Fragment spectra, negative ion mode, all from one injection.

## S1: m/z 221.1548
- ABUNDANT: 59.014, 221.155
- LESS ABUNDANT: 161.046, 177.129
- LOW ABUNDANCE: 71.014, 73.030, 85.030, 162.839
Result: The ion is C14H21O2-. Likely class: Benzene and substituted derivatives. Collision energy 27.5.
Fragment ions: m/z 221.155 C14H21O2- precursor; m/z 177.129 C12H17O- loss of C2H4O; m/z 59.014 C2H3O2-

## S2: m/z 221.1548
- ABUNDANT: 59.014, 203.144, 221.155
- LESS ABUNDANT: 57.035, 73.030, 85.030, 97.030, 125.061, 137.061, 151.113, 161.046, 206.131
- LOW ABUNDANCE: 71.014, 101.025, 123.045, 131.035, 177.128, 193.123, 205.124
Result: The ion is C14H21O2-. Collision energy 27.5.
Fragment ions: m/z 221.155 C14H21O2- precursor; m/z 206.131 C13H18O2-•; m/z 203.144 C14H19O- loss of H2O; m/z 177.128 C12H17O- loss of C2H4O; m/z 151.113 C10H15O- loss of C4H6O; m/z 137.061 C8H9O2- loss of C6H12; m/z 125.061 C7H9O2- loss of C7H12; m/z 97.030 C5H5O2-; m/z 85.030 C4H5O2-; m/z 73.030 C3H5O2-; m/z 59.014 C2H3O2-; m/z 57.035 C3H5O-

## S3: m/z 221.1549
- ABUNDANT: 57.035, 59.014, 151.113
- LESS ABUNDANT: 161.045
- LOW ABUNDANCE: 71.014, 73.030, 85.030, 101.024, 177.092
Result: The ion is C14H21O2-. Collision energy 27.5.
Fragment ions: m/z 177.092 C11H13O2- loss of C3H8; m/z 151.113 C10H15O- loss of C4H6O; m/z 59.014 C2H3O2-; m/z 57.035 C3H5O-

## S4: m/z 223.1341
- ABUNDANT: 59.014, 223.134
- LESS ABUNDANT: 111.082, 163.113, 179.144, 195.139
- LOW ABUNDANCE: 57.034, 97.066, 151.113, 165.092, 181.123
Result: The ion is C13H19O3-. Collision energy 27.5.
Fragment ions: m/z 223.134 C13H19O3- precursor; m/z 195.139 C12H19O2- loss of CO; m/z 179.144 C12H19O- loss of CO2; m/z 163.113 C11H15O- loss of C2H4O2; m/z 111.082 C7H11O-; m/z 59.014 C2H3O2-

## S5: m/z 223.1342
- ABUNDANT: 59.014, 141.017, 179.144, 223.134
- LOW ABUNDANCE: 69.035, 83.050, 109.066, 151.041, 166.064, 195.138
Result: The ion is C13H19O3-. Collision energy 27.5.
Fragment ions: m/z 223.134 C13H19O3- precursor; m/z 179.144 C12H19O- loss of CO2; m/z 59.014 C2H3O2-

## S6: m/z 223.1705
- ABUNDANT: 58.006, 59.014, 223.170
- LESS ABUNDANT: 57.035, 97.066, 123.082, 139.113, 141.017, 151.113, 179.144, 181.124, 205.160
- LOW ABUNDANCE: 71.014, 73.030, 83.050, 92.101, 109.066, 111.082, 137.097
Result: The ion is C14H23O2-. Collision energy 27.5.
Fragment ions: m/z 223.170 C14H23O2- precursor; m/z 205.160 C14H21O- loss of H2O; m/z 181.124 C11H17O2- loss of C3H6; m/z 179.144 C12H19O- loss of C2H4O; m/z 151.113 C10H15O- loss of C4H8O; m/z 139.113 C9H15O- loss of C5H8O; m/z 123.082 C8H11O-; m/z 97.066 C6H9O-; m/z 73.030 C3H5O2-; m/z 59.014 C2H3O2-; m/z 57.035 C3H5O-

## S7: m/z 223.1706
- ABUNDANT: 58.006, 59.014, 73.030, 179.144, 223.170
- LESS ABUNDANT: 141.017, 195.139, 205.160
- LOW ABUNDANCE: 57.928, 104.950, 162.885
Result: The ion is C14H23O2-. Collision energy 27.5.
Fragment ions: m/z 223.170 C14H23O2- precursor; m/z 205.160 C14H21O- loss of H2O; m/z 195.139 C12H19O2- loss of C2H4; m/z 179.144 C12H19O- loss of C2H4O; m/z 73.030 C3H5O2-; m/z 59.014 C2H3O2-

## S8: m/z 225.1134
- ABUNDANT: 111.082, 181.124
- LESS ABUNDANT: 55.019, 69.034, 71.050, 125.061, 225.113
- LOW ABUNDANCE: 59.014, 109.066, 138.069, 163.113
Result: Ion C12H17O4-, likely [M-H]- of C12H18O4; structure open. Collision energy 27.5.
Fragment ions: m/z 225.113 C12H17O4- precursor; m/z 181.124 C11H17O2- loss of CO2; m/z 125.061 C7H9O2-; m/z 111.082 C7H11O-; m/z 71.050 C4H7O-; m/z 69.034 C4H5O-; m/z 55.019 C3H3O-

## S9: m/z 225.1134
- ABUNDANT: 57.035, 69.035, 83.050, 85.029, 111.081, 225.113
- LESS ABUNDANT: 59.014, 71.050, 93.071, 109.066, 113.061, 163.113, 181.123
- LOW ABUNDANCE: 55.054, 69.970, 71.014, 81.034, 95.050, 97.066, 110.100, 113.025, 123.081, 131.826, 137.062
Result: Ion C12H17O4-, likely [M-H]- of C12H18O4; structure open. Collision energy 27.5.
Structure candidates for C12H18O4 [M-H]-, most likely first: CC=CC(O)CC1CC2CC(CC(=O)O2)O1 (16%); none of these (84%)
Fragment ions: m/z 225.113 C12H17O4- precursor; m/z 181.123 C11H17O2- loss of CO2; m/z 163.113 C11H15O- loss of CH2O3; m/z 137.062 C8H9O2- loss of C4H8O2; m/z 123.081 C8H11O-; m/z 113.061 C6H9O2-; m/z 113.025 C5H5O3-; m/z 111.081 C7H11O-; m/z 109.066 C7H9O-; m/z 97.066 C6H9O-; m/z 95.050 C6H7O-; m/z 93.071 C7H9-; m/z 85.029 C4H5O2-; m/z 83.050 C5H7O-; m/z 71.050 C4H7O-; m/z 71.014 C3H3O2-; m/z 69.035 C4H5O-; m/z 59.014 C2H3O2-; m/z 57.035 C3H5O-

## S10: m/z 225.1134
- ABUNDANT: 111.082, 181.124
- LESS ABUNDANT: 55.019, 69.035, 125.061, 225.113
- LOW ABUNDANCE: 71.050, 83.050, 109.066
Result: Ion C12H17O4-, likely [M-H]- of C12H18O4; structure open. Collision energy 27.5.
Fragment ions: m/z 225.113 C12H17O4- precursor; m/z 181.124 C11H17O2- loss of CO2; m/z 125.061 C7H9O2-; m/z 111.082 C7H11O-; m/z 71.050 C4H7O-; m/z 69.035 C4H5O-; m/z 55.019 C3H3O-

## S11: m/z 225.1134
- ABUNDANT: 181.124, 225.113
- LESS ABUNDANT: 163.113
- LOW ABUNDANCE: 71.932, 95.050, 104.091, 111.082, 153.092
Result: Ion C12H17O4-, likely [M-H]- of C12H18O4; structure open. Collision energy 27.5.
Fragment ions: m/z 225.113 C12H17O4- precursor; m/z 181.124 C11H17O2- loss of CO2; m/z 163.113 C11H15O- loss of CH2O3; m/z 153.092 C9H13O2- loss of C3H4O2; m/z 111.082 C7H11O-

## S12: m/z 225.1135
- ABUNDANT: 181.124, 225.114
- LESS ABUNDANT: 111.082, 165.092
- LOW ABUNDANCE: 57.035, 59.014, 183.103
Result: Ion C12H17O4-, likely [M-H]- of C12H18O4; structure open. Collision energy 27.5.
Fragment ions: m/z 225.114 C12H17O4- precursor; m/z 181.124 C11H17O2- loss of CO2; m/z 165.092 C10H13O2- loss of C2H4O2; m/z 111.082 C7H11O-

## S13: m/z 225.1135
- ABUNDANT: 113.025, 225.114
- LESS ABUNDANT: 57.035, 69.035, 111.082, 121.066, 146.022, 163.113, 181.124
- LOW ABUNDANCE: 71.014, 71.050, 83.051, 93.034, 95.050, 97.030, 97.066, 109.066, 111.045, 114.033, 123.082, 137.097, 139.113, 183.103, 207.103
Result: Ion C12H17O4-, likely [M-H]- of C12H18O4; structure open. Collision energy 27.5.
Fragment ions: m/z 225.114 C12H17O4- precursor; m/z 207.103 C12H15O3- loss of H2O; m/z 183.103 C10H15O3- loss of C2H2O; m/z 181.124 C11H17O2- loss of CO2; m/z 163.113 C11H15O- loss of CH2O3; m/z 121.066 C8H9O-; m/z 113.025 C5H5O3-; m/z 111.082 C7H11O-; m/z 97.066 C6H9O-; m/z 69.035 C4H5O-; m/z 57.035 C3H5O-

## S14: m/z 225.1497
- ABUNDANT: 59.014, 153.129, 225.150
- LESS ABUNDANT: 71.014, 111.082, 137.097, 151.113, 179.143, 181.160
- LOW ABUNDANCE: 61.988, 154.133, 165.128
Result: The ion is C13H21O3-. Collision energy 27.5.
Fragment ions: m/z 225.150 C13H21O3- precursor; m/z 181.160 C12H21O- loss of CO2; m/z 179.143 C12H19O- loss of CH2O2; m/z 165.128 C11H17O- loss of C2H4O2; m/z 153.129 C10H17O- loss of C3H4O2; m/z 151.113 C10H15O- loss of C3H6O2; m/z 137.097 C9H13O- loss of C4H8O2; m/z 111.082 C7H11O-; m/z 71.014 C3H3O2-; m/z 59.014 C2H3O2-

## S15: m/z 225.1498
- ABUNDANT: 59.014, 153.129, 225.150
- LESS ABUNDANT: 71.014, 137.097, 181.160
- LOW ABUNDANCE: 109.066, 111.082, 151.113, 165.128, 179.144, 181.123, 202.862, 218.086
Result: The ion is C13H21O3-. Collision energy 27.5.
Fragment ions: m/z 225.150 C13H21O3- precursor; m/z 181.160 C12H21O- loss of CO2; m/z 179.144 C12H19O- loss of CH2O2; m/z 165.128 C11H17O- loss of C2H4O2; m/z 153.129 C10H17O- loss of C3H4O2; m/z 137.097 C9H13O- loss of C4H8O2; m/z 111.082 C7H11O-; m/z 71.014 C3H3O2-; m/z 59.014 C2H3O2-

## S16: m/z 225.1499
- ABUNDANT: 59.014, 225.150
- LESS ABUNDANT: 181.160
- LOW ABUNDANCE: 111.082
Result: The ion is C13H21O3-. Collision energy 27.5.
Fragment ions: m/z 225.150 C13H21O3- precursor; m/z 181.160 C12H21O- loss of CO2; m/z 59.014 C2H3O2-

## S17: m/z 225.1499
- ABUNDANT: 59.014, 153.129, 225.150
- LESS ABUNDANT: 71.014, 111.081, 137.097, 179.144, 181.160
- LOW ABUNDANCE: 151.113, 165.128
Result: The ion is C13H21O3-. Collision energy 27.5.
Fragment ions: m/z 225.150 C13H21O3- precursor; m/z 181.160 C12H21O- loss of CO2; m/z 179.144 C12H19O- loss of CH2O2; m/z 165.128 C11H17O- loss of C2H4O2; m/z 153.129 C10H17O- loss of C3H4O2; m/z 137.097 C9H13O- loss of C4H8O2; m/z 111.081 C7H11O-; m/z 71.014 C3H3O2-; m/z 59.014 C2H3O2-

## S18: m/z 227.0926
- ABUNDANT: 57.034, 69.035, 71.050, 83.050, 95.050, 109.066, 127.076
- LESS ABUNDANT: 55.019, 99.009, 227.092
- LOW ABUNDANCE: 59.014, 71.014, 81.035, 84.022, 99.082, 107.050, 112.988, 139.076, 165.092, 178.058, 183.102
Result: Ion C11H15O5-, likely [M-H]- of C11H16O5; structure open. Collision energy 27.5.
Fragment ions: m/z 227.092 C11H15O5- precursor; m/z 165.092 C10H13O2- loss of CH2O3; m/z 127.076 C7H11O2-; m/z 109.066 C7H9O-; m/z 99.009 C4H3O3-; m/z 95.050 C6H7O-; m/z 83.050 C5H7O-; m/z 81.035 C5H5O-; m/z 71.050 C4H7O-; m/z 69.035 C4H5O-; m/z 57.034 C3H5O-; m/z 55.019 C3H3O-

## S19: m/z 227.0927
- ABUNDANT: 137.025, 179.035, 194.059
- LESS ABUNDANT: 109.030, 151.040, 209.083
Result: Ion C11H15O5-, likely [M-H]- of C11H16O5; structure open. Likely class: Phenols. Collision energy 27.5.
Fragment ions: m/z 209.083 C11H13O4- loss of H2O; m/z 194.059 C10H10O4-•; m/z 179.035 C9H7O4- loss of C2H8O; m/z 151.040 C8H7O3- loss of C3H8O2; m/z 137.025 C7H5O3- loss of C4H10O2; m/z 109.030 C6H5O2-

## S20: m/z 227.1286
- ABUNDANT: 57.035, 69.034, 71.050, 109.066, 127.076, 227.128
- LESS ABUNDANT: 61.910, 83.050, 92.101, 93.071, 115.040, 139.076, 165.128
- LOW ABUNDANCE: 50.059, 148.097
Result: The ion is C12H19O4-. Collision energy 27.5.
Fragment ions: m/z 227.128 C12H19O4- precursor; m/z 165.128 C11H17O- loss of CH2O3; m/z 139.076 C8H11O2- loss of C4H8O2; m/z 127.076 C7H11O2-; m/z 115.040 C5H7O3-; m/z 109.066 C7H9O-; m/z 93.071 C7H9-; m/z 83.050 C5H7O-; m/z 71.050 C4H7O-; m/z 69.034 C4H5O-; m/z 57.035 C3H5O-

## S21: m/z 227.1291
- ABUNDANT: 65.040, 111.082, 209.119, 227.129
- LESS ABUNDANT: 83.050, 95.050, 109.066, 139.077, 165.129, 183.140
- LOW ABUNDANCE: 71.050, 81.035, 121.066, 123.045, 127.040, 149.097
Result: The ion is C12H19O4-. Collision energy 27.5.
Fragment ions: m/z 227.129 C12H19O4- precursor; m/z 209.119 C12H17O3- loss of H2O; m/z 183.140 C11H19O2- loss of CO2; m/z 165.129 C11H17O- loss of CH2O3; m/z 139.077 C8H11O2- loss of C4H8O2; m/z 111.082 C7H11O-; m/z 109.066 C7H9O-; m/z 95.050 C6H7O-; m/z 83.050 C5H7O-; m/z 65.040 C5H5-

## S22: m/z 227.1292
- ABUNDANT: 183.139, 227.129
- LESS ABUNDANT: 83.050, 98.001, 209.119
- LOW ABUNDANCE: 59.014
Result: The ion is C12H19O4-. Likely class: Fatty Acyls. Collision energy 27.5.
Fragment ions: m/z 227.129 C12H19O4- precursor; m/z 209.119 C12H17O3- loss of H2O; m/z 183.139 C11H19O2- loss of CO2; m/z 83.050 C5H7O-

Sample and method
Study organism: Illicium henryi
Instrument: Q Exactive
Data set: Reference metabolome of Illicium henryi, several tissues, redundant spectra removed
